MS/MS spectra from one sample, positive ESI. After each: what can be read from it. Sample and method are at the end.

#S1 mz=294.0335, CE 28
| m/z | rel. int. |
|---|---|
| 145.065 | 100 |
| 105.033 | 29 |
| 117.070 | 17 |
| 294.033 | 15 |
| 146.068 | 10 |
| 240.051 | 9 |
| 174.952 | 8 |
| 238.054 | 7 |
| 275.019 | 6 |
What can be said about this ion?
No confident match or formula.

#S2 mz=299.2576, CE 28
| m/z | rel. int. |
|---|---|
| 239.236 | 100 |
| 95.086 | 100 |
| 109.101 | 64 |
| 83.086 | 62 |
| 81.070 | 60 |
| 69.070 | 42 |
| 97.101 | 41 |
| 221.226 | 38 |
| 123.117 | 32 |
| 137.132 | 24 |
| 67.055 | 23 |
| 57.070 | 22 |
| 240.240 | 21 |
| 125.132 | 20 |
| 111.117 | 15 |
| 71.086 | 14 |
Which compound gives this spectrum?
Ion formula C18H35O3+; adduct and structure open.
Peak formulas, by exact mass: m/z 239.236 C16H31O+ (C2H4O2 lost) | m/z 221.226 C16H29+ (C2H6O3 lost) | m/z 137.132 C10H17+ | m/z 125.132 C9H17+ | m/z 123.117 C9H15+ | m/z 111.117 C8H15+ | m/z 109.101 C8H13+ | m/z 97.101 C7H13+ | m/z 95.086 C7H11+ | m/z 83.086 C6H11+ | m/z 81.070 C6H9+ | m/z 71.086 C5H11+ | m/z 69.070 C5H9+ | m/z 67.055 C5H7+ | m/z 57.070 C4H9+

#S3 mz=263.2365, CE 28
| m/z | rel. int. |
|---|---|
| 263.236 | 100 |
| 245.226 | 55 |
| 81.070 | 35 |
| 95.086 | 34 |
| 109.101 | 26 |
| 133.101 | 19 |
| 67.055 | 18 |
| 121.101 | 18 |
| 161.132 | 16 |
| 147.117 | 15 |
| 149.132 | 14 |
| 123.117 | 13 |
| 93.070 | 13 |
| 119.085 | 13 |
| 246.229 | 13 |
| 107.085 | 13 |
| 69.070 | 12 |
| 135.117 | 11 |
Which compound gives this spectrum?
Ion formula C18H31O+; adduct and structure open. Likely class: Fatty Acyls.
Peak formulas, by exact mass: m/z 263.236 C18H31O+ precursor | m/z 245.226 C18H29+ (H2O lost) | m/z 161.132 C12H17+ | m/z 149.132 C11H17+ | m/z 147.117 C11H15+ | m/z 135.117 C10H15+ | m/z 133.101 C10H13+ | m/z 123.117 C9H15+ | m/z 121.101 C9H13+ | m/z 119.085 C9H11+ | m/z 109.101 C8H13+ | m/z 107.085 C8H11+ | m/z 95.086 C7H11+ | m/z 93.070 C7H9+ | m/z 81.070 C6H9+ | m/z 69.070 C5H9+ | m/z 67.055 C5H7+

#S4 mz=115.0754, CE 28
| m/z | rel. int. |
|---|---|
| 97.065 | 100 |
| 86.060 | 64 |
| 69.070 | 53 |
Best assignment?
C6H11O2+; most likely C6H10O2 as [M+H]+. No structure assigned.
Peak formulas, by exact mass: m/z 97.065 C6H9O+ (H2O lost) | m/z 69.070 C5H9+ (CH2O2 lost)
Candidates for C6H10O2 [M+H]+, with the chance of each: 2-hydroxycyclohexan-1-one, O=C1CCCCC1O, p=4% | Adipaldehyde, O=CCCCCC=O, p=4% | Hexane-2,5-dione, CC(=O)CCC(C)=O, p=3% | none of these, p=89%

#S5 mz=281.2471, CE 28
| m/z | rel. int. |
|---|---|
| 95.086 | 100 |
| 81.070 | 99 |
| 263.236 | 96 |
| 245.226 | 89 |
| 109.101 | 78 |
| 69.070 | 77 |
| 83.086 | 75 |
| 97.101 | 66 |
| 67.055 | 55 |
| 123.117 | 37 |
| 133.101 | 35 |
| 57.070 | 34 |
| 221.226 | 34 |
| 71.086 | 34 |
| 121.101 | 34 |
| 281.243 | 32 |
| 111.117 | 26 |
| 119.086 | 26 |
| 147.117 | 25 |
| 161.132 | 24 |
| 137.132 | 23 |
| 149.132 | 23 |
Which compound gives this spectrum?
Ion formula C18H33O2+; adduct and structure open. Likely class: Fatty Acyls.
Peak formulas, by exact mass: m/z 263.236 C18H31O+ (H2O lost) | m/z 245.226 C18H29+ (2 H2O lost) | m/z 221.226 C16H29+ (C2H4O2 lost) | m/z 149.132 C11H17+ | m/z 147.117 C11H15+ | m/z 137.132 C10H17+ | m/z 133.101 C10H13+ | m/z 123.117 C9H15+ | m/z 121.101 C9H13+ | m/z 119.086 C9H11+ | m/z 111.117 C8H15+ | m/z 109.101 C8H13+ | m/z 97.101 C7H13+ | m/z 95.086 C7H11+ | m/z 83.086 C6H11+ | m/z 81.070 C6H9+ | m/z 71.086 C5H11+ | m/z 69.070 C5H9+ | m/z 67.055 C5H7+ | m/z 57.070 C4H9+

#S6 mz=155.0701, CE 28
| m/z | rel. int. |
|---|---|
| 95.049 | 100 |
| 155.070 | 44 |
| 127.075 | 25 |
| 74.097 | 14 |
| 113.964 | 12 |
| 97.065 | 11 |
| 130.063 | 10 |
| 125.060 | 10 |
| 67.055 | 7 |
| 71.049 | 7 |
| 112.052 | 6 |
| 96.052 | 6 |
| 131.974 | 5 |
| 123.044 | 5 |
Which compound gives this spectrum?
Ion formula C8H11O3+; adduct and structure open.
Peak formulas, by exact mass: m/z 155.070 C8H11O3+ precursor | m/z 127.075 C7H11O2+ (CO lost) | m/z 125.060 C7H9O2+ (CH2O lost) | m/z 123.044 C7H7O2+ (CH4O lost) | m/z 97.065 C6H9O+ (C2H2O2 lost) | m/z 95.049 C6H7O+ (C2H4O2 lost) | m/z 71.049 C4H7O+ (C4H4O2 lost) | m/z 67.055 C5H7+ (C3H4O3 lost)

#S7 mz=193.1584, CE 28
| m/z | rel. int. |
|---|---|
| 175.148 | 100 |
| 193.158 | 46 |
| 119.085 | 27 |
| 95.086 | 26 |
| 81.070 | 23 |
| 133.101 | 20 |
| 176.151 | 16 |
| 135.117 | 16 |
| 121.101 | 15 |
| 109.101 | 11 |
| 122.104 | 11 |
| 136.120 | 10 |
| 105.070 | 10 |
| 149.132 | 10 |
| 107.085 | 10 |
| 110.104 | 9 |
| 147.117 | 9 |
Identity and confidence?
Ion formula C13H21O+; adduct and structure open.
Peak formulas, by exact mass: m/z 193.158 C13H21O+ precursor | m/z 175.148 C13H19+ (H2O lost) | m/z 149.132 C11H17+ (C2H4O lost) | m/z 147.117 C11H15+ (C2H6O lost) | m/z 135.117 C10H15+ (C3H6O lost) | m/z 133.101 C10H13+ (C3H8O lost) | m/z 121.101 C9H13+ (C4H8O lost) | m/z 119.085 C9H11+ (C4H10O lost) | m/z 109.101 C8H13+ (C5H8O lost) | m/z 107.085 C8H11+ (C5H10O lost) | m/z 105.070 C8H9+ (C5H12O lost) | m/z 95.086 C7H11+ (C6H10O lost) | m/z 81.070 C6H9+

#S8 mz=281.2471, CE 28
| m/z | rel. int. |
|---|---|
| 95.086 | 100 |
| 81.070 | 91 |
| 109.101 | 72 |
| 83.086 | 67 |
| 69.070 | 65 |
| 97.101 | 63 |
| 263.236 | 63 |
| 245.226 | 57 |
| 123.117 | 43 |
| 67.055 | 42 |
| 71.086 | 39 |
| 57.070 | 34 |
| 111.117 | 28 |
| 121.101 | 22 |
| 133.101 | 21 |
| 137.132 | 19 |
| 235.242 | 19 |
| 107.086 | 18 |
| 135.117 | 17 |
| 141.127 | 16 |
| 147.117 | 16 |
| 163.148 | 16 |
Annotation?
Ion formula C18H33O2+; adduct and structure open.
Peak formulas, by exact mass: m/z 263.236 C18H31O+ (H2O lost) | m/z 245.226 C18H29+ (2 H2O lost) | m/z 235.242 C17H31+ (CH2O2 lost) | m/z 163.148 C12H19+ | m/z 147.117 C11H15+ | m/z 141.127 C9H17O+ | m/z 137.132 C10H17+ | m/z 135.117 C10H15+ | m/z 133.101 C10H13+ | m/z 123.117 C9H15+ | m/z 121.101 C9H13+ | m/z 111.117 C8H15+ | m/z 109.101 C8H13+ | m/z 107.086 C8H11+ | m/z 97.101 C7H13+ | m/z 95.086 C7H11+ | m/z 83.086 C6H11+ | m/z 81.070 C6H9+ | m/z 71.086 C5H11+ | m/z 69.070 C5H9+ | m/z 67.055 C5H7+ | m/z 57.070 C4H9+

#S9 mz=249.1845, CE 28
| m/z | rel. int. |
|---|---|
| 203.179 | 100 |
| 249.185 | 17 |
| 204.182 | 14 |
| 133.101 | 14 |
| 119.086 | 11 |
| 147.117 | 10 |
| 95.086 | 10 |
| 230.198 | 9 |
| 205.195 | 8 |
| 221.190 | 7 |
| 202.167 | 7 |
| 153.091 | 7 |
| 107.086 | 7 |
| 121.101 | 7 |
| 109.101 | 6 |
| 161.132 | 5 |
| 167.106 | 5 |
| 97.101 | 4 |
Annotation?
Ion formula C16H25O2+; adduct and structure open.
Peak formulas, by exact mass: m/z 249.185 C16H25O2+ precursor | m/z 221.190 C15H25O+ (CO lost) | m/z 205.195 C15H25+ (CO2 lost) | m/z 203.179 C15H23+ (CH2O2 lost) | m/z 167.106 C10H15O2+ (C6H10 lost) | m/z 161.132 C12H17+ (C4H8O2 lost) | m/z 153.091 C9H13O2+ (C7H12 lost) | m/z 147.117 C11H15+ | m/z 133.101 C10H13+ | m/z 121.101 C9H13+ | m/z 119.086 C9H11+ | m/z 109.101 C8H13+ | m/z 107.086 C8H11+ | m/z 97.101 C7H13+ | m/z 95.086 C7H11+

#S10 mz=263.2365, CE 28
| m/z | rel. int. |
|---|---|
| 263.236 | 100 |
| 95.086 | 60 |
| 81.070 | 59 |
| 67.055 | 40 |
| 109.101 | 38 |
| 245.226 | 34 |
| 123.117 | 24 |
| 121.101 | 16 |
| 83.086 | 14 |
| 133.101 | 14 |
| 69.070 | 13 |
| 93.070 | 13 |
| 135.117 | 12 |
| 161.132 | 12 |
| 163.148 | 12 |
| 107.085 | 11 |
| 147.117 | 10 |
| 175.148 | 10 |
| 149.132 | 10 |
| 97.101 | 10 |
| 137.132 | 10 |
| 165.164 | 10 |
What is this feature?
Ion formula C18H31O+; adduct and structure open. Likely class: Fatty Acyls.
Peak formulas, by exact mass: m/z 263.236 C18H31O+ precursor | m/z 245.226 C18H29+ (H2O lost) | m/z 175.148 C13H19+ (C5H12O lost) | m/z 165.164 C12H21+ (C6H10O lost) | m/z 163.148 C12H19+ | m/z 161.132 C12H17+ | m/z 149.132 C11H17+ | m/z 147.117 C11H15+ | m/z 137.132 C10H17+ | m/z 135.117 C10H15+ | m/z 133.101 C10H13+ | m/z 123.117 C9H15+ | m/z 121.101 C9H13+ | m/z 109.101 C8H13+ | m/z 107.085 C8H11+ | m/z 97.101 C7H13+ | m/z 95.086 C7H11+ | m/z 93.070 C7H9+ | m/z 83.086 C6H11+ | m/z 81.070 C6H9+ | m/z 69.070 C5H9+ | m/z 67.055 C5H7+

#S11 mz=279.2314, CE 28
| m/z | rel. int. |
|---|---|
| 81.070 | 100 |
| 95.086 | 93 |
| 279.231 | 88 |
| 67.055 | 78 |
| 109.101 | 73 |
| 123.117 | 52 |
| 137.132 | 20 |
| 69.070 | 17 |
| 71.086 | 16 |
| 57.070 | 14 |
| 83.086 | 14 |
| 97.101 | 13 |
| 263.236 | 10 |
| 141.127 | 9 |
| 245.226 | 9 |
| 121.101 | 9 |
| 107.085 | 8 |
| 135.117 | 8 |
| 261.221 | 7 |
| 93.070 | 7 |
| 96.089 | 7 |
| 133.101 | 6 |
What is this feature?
Ion formula C18H31O2+; adduct and structure open. Likely class: Fatty Acyls.
Peak formulas, by exact mass: m/z 279.231 C18H31O2+ precursor | m/z 261.221 C18H29O+ (H2O lost) | m/z 141.127 C9H17O+ | m/z 137.132 C10H17+ | m/z 135.117 C10H15+ | m/z 133.101 C10H13+ | m/z 123.117 C9H15+ | m/z 121.101 C9H13+ | m/z 109.101 C8H13+ | m/z 107.085 C8H11+ | m/z 97.101 C7H13+ | m/z 95.086 C7H11+ | m/z 93.070 C7H9+ | m/z 83.086 C6H11+ | m/z 81.070 C6H9+ | m/z 71.086 C5H11+ | m/z 69.070 C5H9+ | m/z 67.055 C5H7+ | m/z 57.070 C4H9+

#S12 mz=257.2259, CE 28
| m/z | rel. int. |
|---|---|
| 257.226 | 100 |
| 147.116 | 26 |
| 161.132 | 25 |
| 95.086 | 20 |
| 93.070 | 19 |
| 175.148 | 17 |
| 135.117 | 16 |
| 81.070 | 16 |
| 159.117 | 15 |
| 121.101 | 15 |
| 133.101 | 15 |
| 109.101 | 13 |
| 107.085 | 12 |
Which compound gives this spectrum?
Ion formula C19H29+; adduct and structure open.
Peak formulas, by exact mass: m/z 257.226 C19H29+ precursor | m/z 175.148 C13H19+ (C6H10 lost) | m/z 161.132 C12H17+ (C7H12 lost) | m/z 159.117 C12H15+ (C7H14 lost) | m/z 147.116 C11H15+ | m/z 135.117 C10H15+ | m/z 133.101 C10H13+ | m/z 121.101 C9H13+ | m/z 109.101 C8H13+ | m/z 107.085 C8H11+ | m/z 95.086 C7H11+ | m/z 93.070 C7H9+ | m/z 81.070 C6H9+
Candidates, with the chance of each: Androstane-3,17-diol, CC12CCC3C(CCC4CC(O)CCC43C)C1CCC2O as [M+H-2H2O]+, p=16% | CC12CCCC1C1CC=C3CC(O)CCC3(C)C1CC2 as [M+H-H2O]+, p=9% | CC12CCCC=C1CCC1C2CCC2(C)C(O)CCC12 as [M+H-H2O]+, p=9% | none of these, p=66%

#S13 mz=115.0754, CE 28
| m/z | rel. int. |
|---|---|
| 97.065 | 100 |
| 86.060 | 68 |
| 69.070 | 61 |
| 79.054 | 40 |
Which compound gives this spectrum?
C6H11O2+; most likely C6H10O2 as [M+H]+. No structure assigned.
Peak formulas, by exact mass: m/z 97.065 C6H9O+ (H2O lost) | m/z 79.054 C6H7+ (2 H2O lost) | m/z 69.070 C5H9+ (CH2O2 lost)
Candidates for C6H10O2 [M+H]+, with the chance of each: 2-hydroxycyclohexan-1-one, O=C1CCCCC1O, p=4% | Adipaldehyde, O=CCCCCC=O, p=4% | Hexane-2,5-dione, CC(=O)CCC(C)=O, p=3% | none of these, p=89%

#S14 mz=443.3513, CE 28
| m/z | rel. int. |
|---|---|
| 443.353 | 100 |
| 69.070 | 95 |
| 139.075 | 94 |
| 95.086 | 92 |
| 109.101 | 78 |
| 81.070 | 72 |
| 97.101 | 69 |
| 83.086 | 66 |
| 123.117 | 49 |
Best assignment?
Ion formula C29H47O3+; adduct and structure open.
Peak formulas, by exact mass: m/z 443.353 C29H47O3+ precursor | m/z 139.075 C8H11O2+ | m/z 123.117 C9H15+ | m/z 109.101 C8H13+ | m/z 97.101 C7H13+ | m/z 95.086 C7H11+ | m/z 83.086 C6H11+ | m/z 81.070 C6H9+ | m/z 69.070 C5H9+

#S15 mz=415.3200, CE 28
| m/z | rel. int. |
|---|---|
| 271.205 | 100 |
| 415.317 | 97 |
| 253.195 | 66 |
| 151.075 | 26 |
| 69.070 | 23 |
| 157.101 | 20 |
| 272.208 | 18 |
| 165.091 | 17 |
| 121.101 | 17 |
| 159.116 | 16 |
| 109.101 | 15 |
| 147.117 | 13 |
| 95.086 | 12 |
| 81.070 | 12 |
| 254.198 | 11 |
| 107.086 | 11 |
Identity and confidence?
[M+H]+ of C27H42O3. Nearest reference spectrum diosgenin, CC1CCC2(OC1)OC1CC3C4CC=C5CC(O)CCC5(C)C4CCC3(C)C1C2C; the fit is partial, so an isomer is as likely.
Peak formulas, by exact mass: m/z 415.317 C27H43O3+ precursor | m/z 271.205 C19H27O+ | m/z 253.195 C19H25+ | m/z 159.116 C12H15+ | m/z 157.101 C12H13+ | m/z 147.117 C11H15+ | m/z 121.101 C9H13+ | m/z 109.101 C8H13+ | m/z 107.086 C8H11+ | m/z 95.086 C7H11+ | m/z 69.070 C5H9+

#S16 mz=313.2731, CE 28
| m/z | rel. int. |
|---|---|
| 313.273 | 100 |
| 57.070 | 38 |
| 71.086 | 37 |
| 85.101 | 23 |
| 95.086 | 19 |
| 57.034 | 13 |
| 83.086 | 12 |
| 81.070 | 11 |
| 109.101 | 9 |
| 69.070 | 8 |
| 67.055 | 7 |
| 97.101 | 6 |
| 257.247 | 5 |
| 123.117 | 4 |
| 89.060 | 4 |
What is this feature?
Ion formula C19H37O3+; adduct and structure open. Likely class: Glycerolipids.
Peak formulas, by exact mass: m/z 313.273 C19H37O3+ precursor | m/z 257.247 C16H33O2+ (C3H4O lost) | m/z 123.117 C9H15+ | m/z 109.101 C8H13+ | m/z 97.101 C7H13+ | m/z 95.086 C7H11+ | m/z 85.101 C6H13+ | m/z 83.086 C6H11+ | m/z 81.070 C6H9+ | m/z 71.086 C5H11+ | m/z 69.070 C5H9+ | m/z 67.055 C5H7+ | m/z 57.070 C4H9+ | m/z 57.034 C3H5O+

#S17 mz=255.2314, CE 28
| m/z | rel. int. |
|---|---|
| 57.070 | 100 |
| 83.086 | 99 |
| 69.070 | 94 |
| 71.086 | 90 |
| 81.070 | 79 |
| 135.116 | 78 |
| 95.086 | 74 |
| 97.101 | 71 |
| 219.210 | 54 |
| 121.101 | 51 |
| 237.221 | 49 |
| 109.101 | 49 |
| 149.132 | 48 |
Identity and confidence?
Ion formula C16H31O2+; adduct and structure open.
Peak formulas, by exact mass: m/z 237.221 C16H29O+ (H2O lost) | m/z 219.210 C16H27+ (2 H2O lost) | m/z 135.116 C10H15+ | m/z 121.101 C9H13+ | m/z 109.101 C8H13+ | m/z 97.101 C7H13+ | m/z 95.086 C7H11+ | m/z 83.086 C6H11+ | m/z 81.070 C6H9+ | m/z 71.086 C5H11+ | m/z 69.070 C5H9+ | m/z 57.070 C4H9+

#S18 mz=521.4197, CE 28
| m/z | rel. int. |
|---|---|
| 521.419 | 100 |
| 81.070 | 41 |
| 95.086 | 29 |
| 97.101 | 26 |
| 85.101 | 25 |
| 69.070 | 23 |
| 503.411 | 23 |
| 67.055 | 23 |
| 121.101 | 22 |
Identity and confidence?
Tentative composition C32H57O5+.
Peak formulas, by exact mass: m/z 521.419 C32H57O5+ precursor | m/z 503.411 C32H55O4+ (H2O lost) | m/z 121.101 C9H13+ | m/z 97.101 C7H13+ | m/z 95.086 C7H11+ | m/z 85.101 C6H13+ | m/z 81.070 C6H9+ | m/z 69.070 C5H9+ | m/z 67.055 C5H7+

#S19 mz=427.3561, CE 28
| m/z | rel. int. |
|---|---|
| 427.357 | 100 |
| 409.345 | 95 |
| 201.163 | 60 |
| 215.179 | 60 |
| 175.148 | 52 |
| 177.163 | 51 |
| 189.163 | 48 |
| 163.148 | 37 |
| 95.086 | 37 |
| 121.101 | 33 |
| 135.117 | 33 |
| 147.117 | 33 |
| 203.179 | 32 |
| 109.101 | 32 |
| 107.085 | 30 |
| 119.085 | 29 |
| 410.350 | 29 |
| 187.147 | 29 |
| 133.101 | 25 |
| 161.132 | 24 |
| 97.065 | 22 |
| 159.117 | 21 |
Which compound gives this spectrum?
Ion formula C29H47O2+; adduct and structure open.
Peak formulas, by exact mass: m/z 427.357 C29H47O2+ precursor | m/z 409.345 C29H45O+ (H2O lost) | m/z 215.179 C16H23+ | m/z 203.179 C15H23+ | m/z 201.163 C15H21+ | m/z 189.163 C14H21+ | m/z 187.147 C14H19+ | m/z 177.163 C13H21+ | m/z 175.148 C13H19+ | m/z 163.148 C12H19+ | m/z 161.132 C12H17+ | m/z 159.117 C12H15+ | m/z 147.117 C11H15+ | m/z 135.117 C10H15+ | m/z 133.101 C10H13+ | m/z 121.101 C9H13+ | m/z 119.085 C9H11+ | m/z 109.101 C8H13+ | m/z 107.085 C8H11+ | m/z 97.065 C6H9O+ | m/z 95.086 C7H11+

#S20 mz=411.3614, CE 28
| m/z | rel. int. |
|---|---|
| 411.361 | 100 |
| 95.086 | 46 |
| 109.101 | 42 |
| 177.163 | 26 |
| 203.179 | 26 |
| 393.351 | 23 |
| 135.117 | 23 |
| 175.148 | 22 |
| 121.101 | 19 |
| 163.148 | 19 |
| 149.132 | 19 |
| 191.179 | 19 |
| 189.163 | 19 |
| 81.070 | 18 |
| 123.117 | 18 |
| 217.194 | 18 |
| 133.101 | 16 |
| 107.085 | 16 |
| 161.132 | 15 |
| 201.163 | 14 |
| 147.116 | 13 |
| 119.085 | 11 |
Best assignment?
Ion formula C29H47O+; adduct and structure open. Likely class: Prenol lipids.
Peak formulas, by exact mass: m/z 411.361 C29H47O+ precursor | m/z 393.351 C29H45+ (H2O lost) | m/z 217.194 C16H25+ | m/z 203.179 C15H23+ | m/z 201.163 C15H21+ | m/z 191.179 C14H23+ | m/z 189.163 C14H21+ | m/z 177.163 C13H21+ | m/z 175.148 C13H19+ | m/z 163.148 C12H19+ | m/z 161.132 C12H17+ | m/z 149.132 C11H17+ | m/z 147.116 C11H15+ | m/z 135.117 C10H15+ | m/z 133.101 C10H13+ | m/z 123.117 C9H15+ | m/z 121.101 C9H13+ | m/z 119.085 C9H11+ | m/z 109.101 C8H13+ | m/z 107.085 C8H11+ | m/z 95.086 C7H11+ | m/z 81.070 C6H9+

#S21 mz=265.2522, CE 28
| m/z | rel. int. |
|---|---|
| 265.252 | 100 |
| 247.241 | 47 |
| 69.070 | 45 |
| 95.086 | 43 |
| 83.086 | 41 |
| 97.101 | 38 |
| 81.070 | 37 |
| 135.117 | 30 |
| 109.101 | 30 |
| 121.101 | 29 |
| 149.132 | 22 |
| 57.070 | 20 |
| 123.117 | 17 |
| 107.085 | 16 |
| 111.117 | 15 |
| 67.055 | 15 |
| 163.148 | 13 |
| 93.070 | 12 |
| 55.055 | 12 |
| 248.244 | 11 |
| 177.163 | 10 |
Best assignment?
Ion formula C18H33O+; adduct and structure open. Likely class: Fatty Acyls.
Peak formulas, by exact mass: m/z 265.252 C18H33O+ precursor | m/z 247.241 C18H31+ (H2O lost) | m/z 177.163 C13H21+ (C5H12O lost) | m/z 163.148 C12H19+ | m/z 149.132 C11H17+ | m/z 135.117 C10H15+ | m/z 123.117 C9H15+ | m/z 121.101 C9H13+ | m/z 111.117 C8H15+ | m/z 109.101 C8H13+ | m/z 107.085 C8H11+ | m/z 97.101 C7H13+ | m/z 95.086 C7H11+ | m/z 93.070 C7H9+ | m/z 83.086 C6H11+ | m/z 81.070 C6H9+ | m/z 69.070 C5H9+ | m/z 67.055 C5H7+ | m/z 57.070 C4H9+ | m/z 55.055 C4H7+

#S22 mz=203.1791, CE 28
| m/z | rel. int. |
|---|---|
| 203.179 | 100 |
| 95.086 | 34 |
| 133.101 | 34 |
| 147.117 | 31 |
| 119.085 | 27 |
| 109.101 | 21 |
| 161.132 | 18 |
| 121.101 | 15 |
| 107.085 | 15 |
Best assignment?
Ion formula C15H23+; adduct and structure open.
Peak formulas, by exact mass: m/z 203.179 C15H23+ precursor | m/z 161.132 C12H17+ (C3H6 lost) | m/z 147.117 C11H15+ (C4H8 lost) | m/z 133.101 C10H13+ (C5H10 lost) | m/z 121.101 C9H13+ (C6H10 lost) | m/z 119.085 C9H11+ (C6H12 lost) | m/z 109.101 C8H13+ (C7H10 lost) | m/z 107.085 C8H11+ (C7H12 lost) | m/z 95.086 C7H11+

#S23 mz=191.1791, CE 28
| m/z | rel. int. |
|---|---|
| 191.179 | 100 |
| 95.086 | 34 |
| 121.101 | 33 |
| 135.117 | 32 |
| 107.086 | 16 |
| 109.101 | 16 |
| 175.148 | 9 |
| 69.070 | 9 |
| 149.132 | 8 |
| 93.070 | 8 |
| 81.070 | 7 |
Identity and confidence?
Ion formula C14H23+; adduct and structure open.
Peak formulas, by exact mass: m/z 191.179 C14H23+ precursor | m/z 175.148 C13H19+ (CH4 lost) | m/z 149.132 C11H17+ (C3H6 lost) | m/z 135.117 C10H15+ (C4H8 lost) | m/z 121.101 C9H13+ (C5H10 lost) | m/z 109.101 C8H13+ (C6H10 lost) | m/z 107.086 C8H11+ (C6H12 lost) | m/z 95.086 C7H11+ (C7H12 lost) | m/z 93.070 C7H9+ (C7H14 lost) | m/z 81.070 C6H9+ | m/z 69.070 C5H9+

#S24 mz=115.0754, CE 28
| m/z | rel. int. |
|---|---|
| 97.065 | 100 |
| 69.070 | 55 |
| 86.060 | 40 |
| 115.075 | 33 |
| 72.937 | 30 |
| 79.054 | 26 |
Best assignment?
C6H11O2+; most likely C6H10O2 as [M+H]+. No structure assigned.
Peak formulas, by exact mass: m/z 115.075 C6H11O2+ precursor | m/z 97.065 C6H9O+ (H2O lost) | m/z 79.054 C6H7+ (2 H2O lost) | m/z 69.070 C5H9+ (CH2O2 lost)
Candidates for C6H10O2 [M+H]+, with the chance of each: 2-hydroxycyclohexan-1-one, O=C1CCCCC1O, p=4% | Adipaldehyde, O=CCCCCC=O, p=4% | Hexane-2,5-dione, CC(=O)CCC(C)=O, p=3% | none of these, p=89%

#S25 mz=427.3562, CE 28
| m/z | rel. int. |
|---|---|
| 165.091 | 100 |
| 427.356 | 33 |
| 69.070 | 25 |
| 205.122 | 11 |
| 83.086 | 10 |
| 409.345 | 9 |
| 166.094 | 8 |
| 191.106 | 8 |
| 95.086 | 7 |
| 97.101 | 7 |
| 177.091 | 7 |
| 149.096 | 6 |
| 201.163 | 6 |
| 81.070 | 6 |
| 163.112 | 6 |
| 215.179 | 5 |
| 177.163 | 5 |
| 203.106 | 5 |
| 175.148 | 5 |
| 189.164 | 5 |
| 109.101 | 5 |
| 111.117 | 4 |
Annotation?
Ion formula C29H47O2+; adduct and structure open. Likely class: Prenol lipids.
Peak formulas, by exact mass: m/z 427.356 C29H47O2+ precursor | m/z 409.345 C29H45O+ (H2O lost) | m/z 215.179 C16H23+ | m/z 205.122 C13H17O2+ | m/z 203.106 C13H15O2+ | m/z 201.163 C15H21+ | m/z 191.106 C12H15O2+ | m/z 189.164 C14H21+ | m/z 177.163 C13H21+ | m/z 177.091 C11H13O2+ | m/z 175.148 C13H19+ | m/z 165.091 C10H13O2+ | m/z 163.112 C11H15O+ | m/z 149.096 C10H13O+ | m/z 111.117 C8H15+ | m/z 109.101 C8H13+ | m/z 97.101 C7H13+ | m/z 95.086 C7H11+ | m/z 83.086 C6H11+ | m/z 81.070 C6H9+ | m/z 69.070 C5H9+
